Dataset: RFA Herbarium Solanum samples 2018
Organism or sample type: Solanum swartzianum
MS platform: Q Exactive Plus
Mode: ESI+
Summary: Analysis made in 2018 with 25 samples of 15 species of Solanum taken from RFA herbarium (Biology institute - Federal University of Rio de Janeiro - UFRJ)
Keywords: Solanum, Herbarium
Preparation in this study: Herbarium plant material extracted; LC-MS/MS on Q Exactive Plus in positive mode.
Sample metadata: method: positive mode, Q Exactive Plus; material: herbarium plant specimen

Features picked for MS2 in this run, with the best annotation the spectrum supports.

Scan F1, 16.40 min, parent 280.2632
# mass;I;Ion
69.0704;12;C5H9+
81.0703;24;C6H9+
83.0859;14;C6H11+
95.0858;26;C7H11+
97.1015;14;C7H13+
109.1013;20;C8H13+
123.1168;13;C9H15+
133.1007;11;C10H13+
149.0230;16;
150.0265;18;
165.1634;13;C12H21+
245.2259;49;C18H29+ (H2O + NH3 lost)
263.2364;63;C18H31O+ (NH3 lost)
280.2628;100;precursor
Annotation?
The ion is C18H34NO+.

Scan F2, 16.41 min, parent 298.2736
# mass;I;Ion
69.0704;24;C5H9+
71.0861;16;C5H11+
81.0703;24;C6H9+
83.0859;40;C6H11+
95.0858;31;C7H11+
97.1014;40;C7H13+
109.1012;16;C8H13+
111.1170;22;C8H15+
123.1165;15;C9H15+
245.2262;39;C18H29+ (2 H2O + NH3 lost)
263.2365;62;C18H31O+ (H2O + NH3 lost)
280.2629;59;C18H34NO+ (H2O lost)
281.2469;24;C18H33O2+ (NH3 lost)
298.2736;100;precursor
What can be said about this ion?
The ion is C18H36NO2+.

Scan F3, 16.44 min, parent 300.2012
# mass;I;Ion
89.0600;59;C4H9O2+ (*CCOCCO)
133.0857;44;C6H13O3+ (*CCOCCOCCO)
177.1118;15;
283.1460;23;
283.1740;100;C12H27O7+ (NH3 lost)
Best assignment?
C12H26O7, seen as [M+NH4]+; assigned to Hexaethylene glycol, OCCOCCOCCOCCOCCOCCO. Likely class: Organooxygen compounds.
Structure candidates for C12H26O7 [M+NH4]+, most likely first: 0.92 Hexaethylene glycol, OCCOCCOCCOCCOCCOCCO; 0.08 not listed

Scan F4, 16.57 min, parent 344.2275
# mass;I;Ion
89.0600;59;C4H9O2+ (*CCOCCO)
133.0858;50;C6H13O3+ (*CCOCCOCCO)
177.1119;15;C8H17O4+ (*CCOCCOCCOCCO)
327.2007;100;C14H31O8+ (NH3 lost)
344.2252;10;precursor
Identity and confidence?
C14H30O8, seen as [M+NH4]+; assigned to heptaethylene glycol, OCCOCCOCCOCCOCCOCCOCCO. Likely class: Organooxygen compounds.
Structure candidates for C14H30O8 [M+NH4]+, most likely first: 0.95 heptaethylene glycol, OCCOCCOCCOCCOCCOCCOCCO; 0.05 not listed

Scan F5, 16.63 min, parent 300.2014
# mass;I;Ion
89.0601;55;C4H9O2+ (*CCOCCO)
133.0858;42;C6H13O3+ (*CCOCCOCCO)
177.1120;15;
283.1467;9;
283.1744;100;C12H27O7+ (NH3 lost)
Best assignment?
C12H26O7, seen as [M+NH4]+; assigned to Hexaethylene glycol, OCCOCCOCCOCCOCCOCCO. Likely class: Organooxygen compounds.
Structure candidates for C12H26O7 [M+NH4]+, most likely first: 0.93 Hexaethylene glycol, OCCOCCOCCOCCOCCOCCO; 0.07 not listed

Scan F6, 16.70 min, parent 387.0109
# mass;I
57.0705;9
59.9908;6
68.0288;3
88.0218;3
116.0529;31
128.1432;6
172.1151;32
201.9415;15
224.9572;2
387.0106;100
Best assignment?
Unknown.

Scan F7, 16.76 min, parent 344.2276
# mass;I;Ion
89.0600;58;C4H9O2+ (*CCOCCO)
133.0858;51;C6H13O3+ (*CCOCCOCCO)
177.1119;12;C8H17O4+ (*CCOCCOCCOCCO)
327.2007;100;C14H31O8+ (NH3 lost)
344.2239;9;precursor
Annotation?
C14H30O8, seen as [M+NH4]+; assigned to heptaethylene glycol, OCCOCCOCCOCCOCCOCCOCCO. Likely class: Organooxygen compounds.
Structure candidates for C14H30O8 [M+NH4]+, most likely first: 0.94 heptaethylene glycol, OCCOCCOCCOCCOCCOCCOCCO; 0.06 not listed

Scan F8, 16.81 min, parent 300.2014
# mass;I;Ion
89.0600;59;C4H9O2+ (*CCOCCO)
133.0857;42;C6H13O3+ (*CCOCCOCCO)
177.1118;18;
283.1744;100;C12H27O7+ (NH3 lost)
What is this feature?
C12H26O7, seen as [M+NH4]+; assigned to Hexaethylene glycol, OCCOCCOCCOCCOCCOCCO. Likely class: Organooxygen compounds.
Structure candidates for C12H26O7 [M+NH4]+, most likely first: 0.94 Hexaethylene glycol, OCCOCCOCCOCCOCCOCCO; 0.06 not listed

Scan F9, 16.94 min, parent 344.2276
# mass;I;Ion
89.0600;65;C4H9O2+ (*CCOCCO)
133.0858;53;C6H13O3+ (*CCOCCOCCO)
177.1118;14;C8H17O4+ (*CCOCCOCCOCCO)
327.2007;100;C14H31O8+ (NH3 lost)
Identity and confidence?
C14H30O8, seen as [M+NH4]+; assigned to heptaethylene glycol, OCCOCCOCCOCCOCCOCCOCCO. Likely class: Organooxygen compounds.
Structure candidates for C14H30O8 [M+NH4]+, most likely first: 0.95 heptaethylene glycol, OCCOCCOCCOCCOCCOCCOCCO; 0.05 not listed

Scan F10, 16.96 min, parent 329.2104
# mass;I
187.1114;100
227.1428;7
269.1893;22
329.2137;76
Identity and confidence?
Not annotated.

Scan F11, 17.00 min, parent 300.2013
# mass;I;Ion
89.0600;56;C4H9O2+ (*CCOCCO)
133.0857;40;C6H13O3+ (*CCOCCOCCO)
177.1119;14;
283.1745;100;C12H27O7+ (NH3 lost)
Best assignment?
C12H26O7, seen as [M+NH4]+; assigned to Hexaethylene glycol, OCCOCCOCCOCCOCCOCCO. Likely class: Organooxygen compounds.
Structure candidates for C12H26O7 [M+NH4]+, most likely first: 0.94 Hexaethylene glycol, OCCOCCOCCOCCOCCOCCO; 0.06 not listed

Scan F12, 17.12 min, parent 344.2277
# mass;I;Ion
89.0600;55;C4H9O2+ (*CCOCCO)
133.0857;44;C6H13O3+ (*CCOCCOCCO)
177.1118;11;C8H17O4+ (*CCOCCOCCOCCO)
327.2006;100;C14H31O8+ (NH3 lost)
What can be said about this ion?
C14H30O8, seen as [M+NH4]+; assigned to heptaethylene glycol, OCCOCCOCCOCCOCCOCCOCCO. Likely class: Organooxygen compounds.
Structure candidates for C14H30O8 [M+NH4]+, most likely first: 0.94 heptaethylene glycol, OCCOCCOCCOCCOCCOCCOCCO; 0.06 not listed

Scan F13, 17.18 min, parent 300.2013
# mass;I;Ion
89.0600;56;C4H9O2+ (*CCOCCO)
133.0858;41;C6H13O3+ (*CCOCCOCCO)
177.1118;16;
283.1744;100;C12H27O7+ (NH3 lost)
Which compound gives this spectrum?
C12H26O7, seen as [M+NH4]+; assigned to Hexaethylene glycol, OCCOCCOCCOCCOCCOCCO. Likely class: Organooxygen compounds.
Structure candidates for C12H26O7 [M+NH4]+, most likely first: 0.94 Hexaethylene glycol, OCCOCCOCCOCCOCCOCCO; 0.06 not listed

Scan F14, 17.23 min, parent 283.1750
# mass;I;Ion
89.0600;100;C4H9O2+ (*CCOCCO)
133.0858;65;C6H13O3+ (*CCOCCOCCO)
177.1119;18;C8H17O4+ (*CCOCCOCCOCCO)
239.1483;5;C10H23O6+ (C2H4O lost)
283.1756;31;precursor
What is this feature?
[M+H]+ of Hexaethylene glycol (C12H26O7); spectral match. OCCOCCOCCOCCOCCOCCO. (Organooxygen compounds) May be an in-source fragment of F13.

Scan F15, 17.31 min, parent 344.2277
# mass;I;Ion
89.0600;51;C4H9O2+ (*CCOCCO)
133.0857;41;C6H13O3+ (*CCOCCOCCO)
177.1119;12;C8H17O4+ (*CCOCCOCCOCCO)
327.2006;100;C14H31O8+ (NH3 lost)
What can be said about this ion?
C14H30O8, seen as [M+NH4]+; assigned to heptaethylene glycol, OCCOCCOCCOCCOCCOCCOCCO. Likely class: Organooxygen compounds.
Structure candidates for C14H30O8 [M+NH4]+, most likely first: 0.94 heptaethylene glycol, OCCOCCOCCOCCOCCOCCOCCO; 0.06 not listed

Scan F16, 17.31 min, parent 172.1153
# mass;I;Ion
57.0705;100;C4H9+
59.9908;34;CH2NS+
67.0547;30;C5H7+
95.0857;5;C7H11+ (C2H7NS lost)
109.1012;93;C8H13+ (CH5NS lost)
116.0528;54;C5H10NS+ (C4H8 lost)
119.0855;8;
137.0959;6;
155.1063;24;
172.1143;4;precursor
Identity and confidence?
Likely formula C9H17NS ([M+H]+, ion C9H18NS+).
Structure candidates for C9H17NS [M+H]+, most likely first: 0.12 1-isothiocyanato-2,4,4-trimethylpentane, CC(CN=C=S)CC(C)(C)C; 0.11 1-isothiocyanatooctane, CCCCCCCCN=C=S; 0.09 CC(C)CCCCCN=C=S (in silico); 0.03 1-isothiocyanato-2-methylheptane, CCCCCC(C)CN=C=S; 0.65 not listed

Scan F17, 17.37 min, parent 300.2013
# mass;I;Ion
89.0600;53;C4H9O2+ (*CCOCCO)
133.0858;42;C6H13O3+ (*CCOCCOCCO)
177.1118;16;
283.1746;100;C12H27O7+ (NH3 lost)
Which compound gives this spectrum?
C12H26O7, seen as [M+NH4]+; assigned to Hexaethylene glycol, OCCOCCOCCOCCOCCOCCO. Likely class: Organooxygen compounds.
Structure candidates for C12H26O7 [M+NH4]+, most likely first: 0.94 Hexaethylene glycol, OCCOCCOCCOCCOCCOCCO; 0.06 not listed

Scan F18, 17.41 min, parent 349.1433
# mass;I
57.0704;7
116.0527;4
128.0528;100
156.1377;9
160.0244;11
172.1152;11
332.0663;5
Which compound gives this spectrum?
No annotation.

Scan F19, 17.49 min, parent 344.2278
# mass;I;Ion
89.0600;62;C4H9O2+ (*CCOCCO)
133.0858;52;C6H13O3+ (*CCOCCOCCO)
177.1117;14;C8H17O4+ (*CCOCCOCCOCCO)
327.2006;100;C14H31O8+ (NH3 lost)
What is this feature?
C14H30O8, seen as [M+NH4]+; assigned to heptaethylene glycol, OCCOCCOCCOCCOCCOCCOCCO. Likely class: Organooxygen compounds.
Structure candidates for C14H30O8 [M+NH4]+, most likely first: 0.95 heptaethylene glycol, OCCOCCOCCOCCOCCOCCOCCO; 0.05 not listed

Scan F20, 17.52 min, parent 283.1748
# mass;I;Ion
89.0600;100;C4H9O2+ (*CCOCCO)
130.0861;4;
133.0857;62;C6H13O3+ (*CCOCCOCCO)
177.1118;19;C8H17O4+ (*CCOCCOCCOCCO)
239.1485;4;C10H23O6+ (C2H4O lost)
283.1750;34;precursor
Identity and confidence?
Putatively Hexaethylene glycol (C12H26O7, [M+H]+): OCCOCCOCCOCCOCCOCCO. Compound class: Organic oxygen compounds / Organooxygen compounds.

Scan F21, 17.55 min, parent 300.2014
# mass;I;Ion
89.0600;54;C4H9O2+ (*CCOCCO)
133.0857;39;C6H13O3+ (*CCOCCOCCO)
177.1117;15;
283.1745;100;C12H27O7+ (NH3 lost)
Annotation?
C12H26O7, seen as [M+NH4]+; assigned to Hexaethylene glycol, OCCOCCOCCOCCOCCOCCO. Likely class: Organooxygen compounds.
Structure candidates for C12H26O7 [M+NH4]+, most likely first: 0.94 Hexaethylene glycol, OCCOCCOCCOCCOCCOCCO; 0.06 not listed

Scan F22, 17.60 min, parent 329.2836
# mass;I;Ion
95.0858;6;C7H11+
99.0805;8;C6H11O+
109.1012;8;C8H13+
121.1011;8;C9H13+
147.1163;6;C11H15+
149.1322;6;C11H17+
161.1320;6;C12H17+
189.1631;7;C14H21+
203.1793;9;C15H23+
255.2106;6;C19H27+ (C4H10O lost)
271.2409;13;C20H31+ (C3H6O lost)
311.2724;30;C23H35+ (H2O lost)
312.1906;7;
329.2829;100;precursor
What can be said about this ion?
The ion is C23H37O+.
Structure candidates, most likely first: 0.19 Rosterolone, CCCC1(O)CCC2C3CCC4CC(=O)CC(C)C4(C)C3CCC21C as [M+H-H2O]+; 0.06 CC(=O)CCC1CCC2C3CCC4CC(O)CCC4(C)C3CCC12C as [M+H-H2O]+; 0.06 tricosa-8,11,14,17,20-pentaen-2-one, CCC=CCC=CCC=CCC=CCC=CCCCCCC(C)=O as [M+H]+; 0.03 CCC1CC2C3CCC4CC(O)CCC4(C)C3CCC2(C)C1C(C)=O as [M+H-H2O]+; 0.66 not listed

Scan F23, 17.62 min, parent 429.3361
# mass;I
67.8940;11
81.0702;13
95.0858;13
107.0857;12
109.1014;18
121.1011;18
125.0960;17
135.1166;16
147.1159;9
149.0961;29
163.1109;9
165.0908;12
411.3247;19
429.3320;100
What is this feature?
Unknown.

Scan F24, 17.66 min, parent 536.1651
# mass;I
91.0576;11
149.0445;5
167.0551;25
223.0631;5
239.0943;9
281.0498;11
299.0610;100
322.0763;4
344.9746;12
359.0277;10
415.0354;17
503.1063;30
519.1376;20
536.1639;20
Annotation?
Unassigned.

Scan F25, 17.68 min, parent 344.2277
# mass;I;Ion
89.0600;62;C4H9O2+ (*CCOCCO)
133.0858;49;C6H13O3+ (*CCOCCOCCO)
177.1119;12;C8H17O4+ (*CCOCCOCCOCCO)
327.2007;100;C14H31O8+ (NH3 lost)
Which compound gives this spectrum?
C14H30O8, seen as [M+NH4]+; assigned to heptaethylene glycol, OCCOCCOCCOCCOCCOCCOCCO. Likely class: Organooxygen compounds.
Structure candidates for C14H30O8 [M+NH4]+, most likely first: 0.95 heptaethylene glycol, OCCOCCOCCOCCOCCOCCOCCO; 0.05 not listed

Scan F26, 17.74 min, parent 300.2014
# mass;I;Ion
89.0600;54;C4H9O2+ (*CCOCCO)
133.0857;44;C6H13O3+ (*CCOCCOCCO)
177.1119;15;
283.1744;100;C12H27O7+ (NH3 lost)
Best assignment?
C12H26O7, seen as [M+NH4]+; assigned to Hexaethylene glycol, OCCOCCOCCOCCOCCOCCO. Likely class: Organooxygen compounds.
Structure candidates for C12H26O7 [M+NH4]+, most likely first: 0.94 Hexaethylene glycol, OCCOCCOCCOCCOCCOCCO; 0.06 not listed

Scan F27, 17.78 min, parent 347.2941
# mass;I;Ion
69.0703;26;C5H9+
81.0702;62;C6H9+
93.0700;24;C7H9+
95.0859;76;C7H11+
99.0443;31;C5H7O2+
109.1014;42;C8H13+
123.1167;24;C9H15+
135.1167;28;C10H15+
137.1324;36;C10H17+
141.0911;32;C8H13O2+
311.2714;33;
329.2838;64;C23H37O+ (H2O lost)
330.1430;62;
347.2931;100;precursor
Which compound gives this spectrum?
The ion is C23H39O2+.

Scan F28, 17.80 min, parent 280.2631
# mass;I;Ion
69.0704;10;C5H9+
81.0703;17;C6H9+
83.0859;11;C6H11+
95.0858;17;C7H11+
97.1014;10;C7H13+
109.1012;15;C8H13+
114.0913;9;C6H12NO+
121.1012;8;C9H13+
123.1168;9;C9H15+
128.1069;7;C7H14NO+
165.1634;8;C12H21+
245.2259;34;C18H29+ (H2O + NH3 lost)
263.2365;58;C18H31O+ (NH3 lost)
280.2629;100;precursor
What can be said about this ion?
The ion is C18H34NO+.

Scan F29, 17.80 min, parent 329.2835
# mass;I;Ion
81.0702;10;C6H9+
95.0858;11;C7H11+
109.1014;11;C8H13+
121.1012;10;C9H13+
123.1167;8;C9H15+
135.1168;8;C10H15+
147.1165;8;C11H15+
149.1320;9;C11H17+
161.1324;11;C12H17+
189.1638;9;C14H21+
203.1789;10;C15H23+
271.2417;11;C20H31+ (C3H6O lost)
311.2725;27;C23H35+ (H2O lost)
329.2830;100;precursor
Identity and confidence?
The ion is C23H37O+.

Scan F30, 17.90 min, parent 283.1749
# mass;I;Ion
89.0600;100;C4H9O2+ (*CCOCCO)
133.0857;65;C6H13O3+ (*CCOCCOCCO)
177.1119;18;C8H17O4+ (*CCOCCOCCOCCO)
195.1222;4;C8H19O5+ (*OCCOCCOCCOCCO)
283.1751;36;precursor
Annotation?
Putatively Hexaethylene glycol (C12H26O7, [M+H]+): OCCOCCOCCOCCOCCOCCO A positional isomer or stereoisomer could give the same spectrum. Compound class: Organic oxygen compounds > Organooxygen compounds.

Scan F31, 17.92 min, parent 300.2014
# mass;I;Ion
89.0600;58;C4H9O2+ (*CCOCCO)
133.0858;42;C6H13O3+ (*CCOCCOCCO)
177.1118;14;
283.1744;100;C12H27O7+ (NH3 lost)
Annotation?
C12H26O7, seen as [M+NH4]+; assigned to Hexaethylene glycol, OCCOCCOCCOCCOCCOCCO. Likely class: Organooxygen compounds.
Structure candidates for C12H26O7 [M+NH4]+, most likely first: 0.94 Hexaethylene glycol, OCCOCCOCCOCCOCCOCCO; 0.06 not listed

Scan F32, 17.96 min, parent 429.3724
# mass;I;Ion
57.0706;8;C4H9+
68.0041;5;
71.0860;9;C5H11+
85.1014;6;C6H13+
95.0858;5;C7H11+
109.1012;4;C8H13+
163.1114;13;C11H15O+
165.0907;65;C10H13O2+
177.0910;5;C11H13O2+
191.1060;7;C12H15O2+
205.1222;6;C13H17O2+
219.1379;6;C14H19O2+
359.0290;6;
429.3728;100;precursor
What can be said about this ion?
The ion is C29H49O2+. Likely class: Prenol lipids.
Structure candidates, most likely first: 0.12 Cc1c(C)c2c(c(C)c1O)C=CC(C)(CCCC(C)CCCC(C)CCCC(C)C)O2 as [M+H]+; 0.09 Tocopherylquinone, CC1=C(C)C(=O)C(CCC(C)(O)CCCC(C)CCCC(C)CCCC(C)C)=C(C)C1=O as [M+H-H2O]+; 0.04 Cc1c(C)c2c(c(C)c1O)CCC(C)(CCCC(C)CCCC(C)CCCC(C)(C)O)O2 as [M+H-H2O]+; 0.03 13-hydroxy-alpha-tocopherol, Cc1c(C)c2c(c(C)c1O)CCC(C)(CCCC(C)CCCC(C)CCCC(C)CO)O2 as [M+H-H2O]+; 0.72 not listed

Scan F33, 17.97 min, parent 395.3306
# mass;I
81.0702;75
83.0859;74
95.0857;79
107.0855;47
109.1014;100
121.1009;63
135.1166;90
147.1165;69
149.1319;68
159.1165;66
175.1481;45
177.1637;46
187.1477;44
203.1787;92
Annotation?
No confident match or formula.
